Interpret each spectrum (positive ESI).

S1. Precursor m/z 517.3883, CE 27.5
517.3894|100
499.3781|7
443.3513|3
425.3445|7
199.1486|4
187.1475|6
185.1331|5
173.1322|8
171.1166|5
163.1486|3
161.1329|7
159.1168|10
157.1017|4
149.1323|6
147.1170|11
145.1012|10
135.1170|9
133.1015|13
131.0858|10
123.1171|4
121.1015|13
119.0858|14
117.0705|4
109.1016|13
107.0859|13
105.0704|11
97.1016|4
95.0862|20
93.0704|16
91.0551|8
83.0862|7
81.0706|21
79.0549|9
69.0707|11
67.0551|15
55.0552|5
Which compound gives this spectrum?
The ion is C32H53O5+. Estimated probability 0.98.
Peak formulas, by exact mass: m/z 55.0552 C4H7+; m/z 67.0551 C5H7+; m/z 69.0707 C5H9+; m/z 79.0549 C6H7+; m/z 81.0706 C6H9+; m/z 83.0862 C6H11+; m/z 91.0551 C7H7+; m/z 93.0704 C7H9+; m/z 95.0862 C7H11+; m/z 97.1016 C7H13+; m/z 105.0704 C8H9+; m/z 107.0859 C8H11+; m/z 109.1016 C8H13+; m/z 117.0705 C9H9+; m/z 119.0858 C9H11+; m/z 121.1015 C9H13+; m/z 123.1171 C9H15+; m/z 131.0858 C10H11+; m/z 133.1015 C10H13+; m/z 135.1170 C10H15+; m/z 145.1012 C11H13+; m/z 147.1170 C11H15+; m/z 149.1323 C11H17+; m/z 157.1017 C12H13+; m/z 159.1168 C12H15+; m/z 161.1329 C12H17+; m/z 163.1486 C12H19+; m/z 171.1166 C13H15+; m/z 173.1322 C13H17+; m/z 185.1331 C14H17+; m/z 187.1475 C14H19+; m/z 199.1486 C15H19+; m/z 443.3513 C29H47O3+ (loss of C3H6O2); m/z 499.3781 C32H51O4+ (loss of H2O); m/z 517.3894 C32H53O5+ (precursor)

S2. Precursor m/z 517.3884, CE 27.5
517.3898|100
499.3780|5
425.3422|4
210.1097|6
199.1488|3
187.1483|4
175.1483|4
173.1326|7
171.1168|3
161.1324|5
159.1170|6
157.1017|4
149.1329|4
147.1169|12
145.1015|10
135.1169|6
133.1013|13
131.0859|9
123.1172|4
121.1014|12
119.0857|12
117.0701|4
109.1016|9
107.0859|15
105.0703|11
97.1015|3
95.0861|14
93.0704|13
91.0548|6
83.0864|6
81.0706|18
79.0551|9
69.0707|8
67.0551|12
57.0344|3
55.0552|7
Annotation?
The ion is C32H53O5+. Estimated probability 0.98.
Peak formulas, by exact mass: m/z 55.0552 C4H7+; m/z 57.0344 C3H5O+; m/z 67.0551 C5H7+; m/z 69.0707 C5H9+; m/z 79.0551 C6H7+; m/z 81.0706 C6H9+; m/z 83.0864 C6H11+; m/z 91.0548 C7H7+; m/z 93.0704 C7H9+; m/z 95.0861 C7H11+; m/z 97.1015 C7H13+; m/z 105.0703 C8H9+; m/z 107.0859 C8H11+; m/z 109.1016 C8H13+; m/z 117.0701 C9H9+; m/z 119.0857 C9H11+; m/z 121.1014 C9H13+; m/z 123.1172 C9H15+; m/z 131.0859 C10H11+; m/z 133.1013 C10H13+; m/z 135.1169 C10H15+; m/z 145.1015 C11H13+; m/z 147.1169 C11H15+; m/z 149.1329 C11H17+; m/z 157.1017 C12H13+; m/z 159.1170 C12H15+; m/z 161.1324 C12H17+; m/z 171.1168 C13H15+; m/z 173.1326 C13H17+; m/z 175.1483 C13H19+; m/z 187.1483 C14H19+; m/z 199.1488 C15H19+; m/z 425.3422 C29H45O2+ (loss of C3H8O3); m/z 499.3780 C32H51O4+ (loss of H2O); m/z 517.3898 C32H53O5+ (precursor)

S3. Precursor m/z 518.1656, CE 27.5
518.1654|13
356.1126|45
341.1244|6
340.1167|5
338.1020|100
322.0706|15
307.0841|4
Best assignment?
The ion is C25H28NO11+. Estimated probability 0.96.
Peak formulas, by exact mass: m/z 322.0706 C18H12NO5+ (loss of C7H16O6); m/z 338.1020 C19H16NO5+ (loss of C6H12O6); m/z 341.1244 C16H21O8+ (loss of C9H7NO3); m/z 356.1126 C19H18NO6+ (loss of C6H10O5); m/z 518.1654 C25H28NO11+ (precursor)

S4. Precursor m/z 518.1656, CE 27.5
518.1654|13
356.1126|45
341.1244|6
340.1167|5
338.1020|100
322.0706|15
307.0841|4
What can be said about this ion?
The ion is C25H28NO11+. Estimated probability 0.96.
Peak formulas, by exact mass: m/z 322.0706 C18H12NO5+ (loss of C7H16O6); m/z 338.1020 C19H16NO5+ (loss of C6H12O6); m/z 341.1244 C16H21O8+ (loss of C9H7NO3); m/z 356.1126 C19H18NO6+ (loss of C6H10O5); m/z 518.1654 C25H28NO11+ (precursor)

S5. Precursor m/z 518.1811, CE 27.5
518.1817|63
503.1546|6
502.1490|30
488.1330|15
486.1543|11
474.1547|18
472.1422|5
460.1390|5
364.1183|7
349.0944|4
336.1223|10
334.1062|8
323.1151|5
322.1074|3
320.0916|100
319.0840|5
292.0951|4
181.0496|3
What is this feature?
The ion is C29H28NO8+. Estimated probability 0.96.
Peak formulas, by exact mass: m/z 320.0916 C19H14NO4+ (loss of C10H14O4); m/z 334.1062 C20H16NO4+ (loss of C9H12O4); m/z 336.1223 C20H18NO4+ (loss of C9H10O4); m/z 364.1183 C21H18NO5+ (loss of C8H10O3); m/z 460.1390 C26H22NO7+ (loss of C3H6O); m/z 474.1547 C27H24NO7+ (loss of C2H4O); m/z 486.1543 C28H24NO7+ (loss of CH4O); m/z 488.1330 C27H22NO8+ (loss of C2H6); m/z 502.1490 C28H24NO8+ (loss of CH4); m/z 518.1817 C29H28NO8+ (precursor)

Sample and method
Species named by the depositors: Coptis chinensis
MS platform: Q Exactive
Title: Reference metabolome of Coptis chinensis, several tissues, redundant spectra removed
